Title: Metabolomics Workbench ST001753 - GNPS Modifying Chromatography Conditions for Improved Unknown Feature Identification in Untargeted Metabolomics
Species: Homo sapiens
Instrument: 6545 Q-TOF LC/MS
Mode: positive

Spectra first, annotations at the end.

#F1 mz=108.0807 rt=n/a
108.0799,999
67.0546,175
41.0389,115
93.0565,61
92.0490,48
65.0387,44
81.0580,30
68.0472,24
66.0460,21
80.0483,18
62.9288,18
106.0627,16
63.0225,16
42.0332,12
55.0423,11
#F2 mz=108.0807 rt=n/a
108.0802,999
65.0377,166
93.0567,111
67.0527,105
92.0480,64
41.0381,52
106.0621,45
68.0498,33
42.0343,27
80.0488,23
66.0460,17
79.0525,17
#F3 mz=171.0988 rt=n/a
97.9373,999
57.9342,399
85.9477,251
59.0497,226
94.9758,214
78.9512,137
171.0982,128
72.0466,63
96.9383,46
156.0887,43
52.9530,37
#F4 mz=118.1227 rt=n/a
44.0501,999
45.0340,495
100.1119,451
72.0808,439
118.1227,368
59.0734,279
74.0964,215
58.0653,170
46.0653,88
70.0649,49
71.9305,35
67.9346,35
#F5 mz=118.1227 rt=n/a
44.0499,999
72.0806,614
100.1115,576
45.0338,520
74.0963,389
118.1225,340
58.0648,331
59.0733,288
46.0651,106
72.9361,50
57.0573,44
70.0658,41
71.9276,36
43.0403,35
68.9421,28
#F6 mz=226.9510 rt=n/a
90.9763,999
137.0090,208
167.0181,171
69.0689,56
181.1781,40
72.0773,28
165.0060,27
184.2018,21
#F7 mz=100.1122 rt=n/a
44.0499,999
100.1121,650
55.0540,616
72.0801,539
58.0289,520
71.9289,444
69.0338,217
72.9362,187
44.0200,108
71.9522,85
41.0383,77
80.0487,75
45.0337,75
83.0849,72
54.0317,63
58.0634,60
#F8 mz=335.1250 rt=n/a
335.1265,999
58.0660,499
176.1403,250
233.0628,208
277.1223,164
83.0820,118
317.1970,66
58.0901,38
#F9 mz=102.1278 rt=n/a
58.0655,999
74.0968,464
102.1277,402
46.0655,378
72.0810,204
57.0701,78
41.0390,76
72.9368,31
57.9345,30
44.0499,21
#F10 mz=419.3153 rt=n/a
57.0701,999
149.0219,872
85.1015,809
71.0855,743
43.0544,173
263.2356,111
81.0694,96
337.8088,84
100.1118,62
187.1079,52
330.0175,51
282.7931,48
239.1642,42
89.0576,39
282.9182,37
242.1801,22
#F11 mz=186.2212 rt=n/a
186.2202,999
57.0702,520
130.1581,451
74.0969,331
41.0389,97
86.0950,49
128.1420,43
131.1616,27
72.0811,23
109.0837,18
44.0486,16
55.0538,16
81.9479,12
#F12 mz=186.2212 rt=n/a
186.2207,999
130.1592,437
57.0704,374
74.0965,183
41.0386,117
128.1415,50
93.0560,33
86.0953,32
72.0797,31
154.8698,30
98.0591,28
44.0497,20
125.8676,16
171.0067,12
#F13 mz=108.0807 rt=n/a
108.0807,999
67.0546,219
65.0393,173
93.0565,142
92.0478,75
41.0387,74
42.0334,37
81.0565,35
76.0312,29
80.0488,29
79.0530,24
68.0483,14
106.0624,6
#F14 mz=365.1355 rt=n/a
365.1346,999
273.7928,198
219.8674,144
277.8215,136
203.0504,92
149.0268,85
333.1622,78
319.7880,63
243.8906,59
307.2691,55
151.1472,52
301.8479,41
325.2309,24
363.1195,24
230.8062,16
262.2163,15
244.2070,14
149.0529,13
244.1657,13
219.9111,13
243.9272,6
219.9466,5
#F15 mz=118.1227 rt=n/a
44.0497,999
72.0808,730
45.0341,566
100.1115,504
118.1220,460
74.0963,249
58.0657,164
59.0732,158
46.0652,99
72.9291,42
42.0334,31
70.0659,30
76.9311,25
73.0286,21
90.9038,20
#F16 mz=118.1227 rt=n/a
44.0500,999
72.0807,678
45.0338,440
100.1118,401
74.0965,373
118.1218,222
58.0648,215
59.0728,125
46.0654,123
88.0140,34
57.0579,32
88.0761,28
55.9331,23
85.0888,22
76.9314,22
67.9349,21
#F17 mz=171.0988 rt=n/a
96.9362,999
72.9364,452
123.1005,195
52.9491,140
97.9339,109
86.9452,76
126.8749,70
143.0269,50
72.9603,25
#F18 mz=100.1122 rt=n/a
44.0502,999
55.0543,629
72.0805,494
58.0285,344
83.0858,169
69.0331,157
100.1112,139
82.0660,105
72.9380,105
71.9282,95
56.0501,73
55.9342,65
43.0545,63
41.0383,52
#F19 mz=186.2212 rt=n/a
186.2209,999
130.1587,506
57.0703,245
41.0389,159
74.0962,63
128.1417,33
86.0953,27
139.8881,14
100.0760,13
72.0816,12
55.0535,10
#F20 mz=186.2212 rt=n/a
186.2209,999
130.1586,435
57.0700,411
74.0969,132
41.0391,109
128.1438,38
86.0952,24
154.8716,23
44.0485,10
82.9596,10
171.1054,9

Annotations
F1 (108.0807): Putatively 2,6-Dimethylpyridine (C7H9N, [M+H]+): Cc1cccc(C)n1. (Pyridines and derivatives)
F2 (108.0807): [M+H]+, C7H9N, Cc1cccc(C)n1, 2,6-Dimethylpyridine [level 2]. Compound class: Organoheterocyclic compounds > Pyridines and derivatives.
F3 (171.0988): No annotation.
F4 (118.1227): [M+H]+, C6H15NO, CCN(CC)CCO, N,N-Diethylethanolamine [level 2] No standard was run, so an isomer is possible. Compound class: Organic nitrogen compounds / Organonitrogen compounds.
F5 (118.1227): [M+H]+, C6H15NO, CCN(CC)CCO, N,N-Diethylethanolamine [level 2]. Class: Organic nitrogen compounds / Organonitrogen compounds.
F6 (226.9510): No confident match or formula.
F7 (100.1122): Likely formula C6H13N ([M+H]+, ion C6H14N+).
Candidates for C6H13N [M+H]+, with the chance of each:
CC1CCCCN1 0.13
Cyclohexylamine, NC1CCCCC1 0.06
2,5-dimethylpyrrolidine, CC1CCC(C)N1 0.03
not listed 0.78
F8 (335.1250): Unassigned.
F9 (102.1278): Ion formula C6H16N+; adduct and structure open. Class: Organonitrogen compounds.
F10 (419.3153): C26H42O4, seen as [M+H]+. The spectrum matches Bis(3,5,5-trimethylhexyl) phthalate, CC(CCOC(=O)c1ccccc1C(=O)OCCC(C)CC(C)(C)C)CC(C)(C)C (MSI level 2). Stereochemistry is not determined.
F11 (186.2212): Ion formula C12H28N+; adduct and structure open. Class: Organonitrogen compounds.
F12 (186.2212): Ion formula C12H28N+; adduct and structure open. Class: Organonitrogen compounds.
F13 (108.0807): 2,6-Dimethylpyridine, C7H9N, [M+H]+, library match (level 2). SMILES Cc1cccc(C)n1. Compound class: Organoheterocyclic compounds / Pyridines and derivatives.
F14 (365.1355): Unassigned.
F15 (118.1227): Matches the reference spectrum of N,N-Diethylethanolamine. Formula C6H15NO, ion [M+H]+, structure CCN(CC)CCO. Isomers are not excluded. (Organic nitrogen compounds > Organonitrogen compounds)
F16 (118.1227): Putatively N,N-Diethylethanolamine (C6H15NO, [M+H]+): CCN(CC)CCO. Class: Organic nitrogen compounds > Organonitrogen compounds.
F17 (171.0988): Unknown.
F18 (100.1122): Likely formula C6H13N ([M+H]+, ion C6H14N+).
Candidates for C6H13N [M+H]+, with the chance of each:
CC1CCCCN1 0.13
Cyclohexylamine, NC1CCCCC1 0.06
2,5-dimethylpyrrolidine, CC1CCC(C)N1 0.03
not listed 0.78
F19 (186.2212): Ion formula C12H28N+; adduct and structure open. Class: Organonitrogen compounds.
F20 (186.2212): Ion formula C12H28N+; adduct and structure open. Class: Organonitrogen compounds.
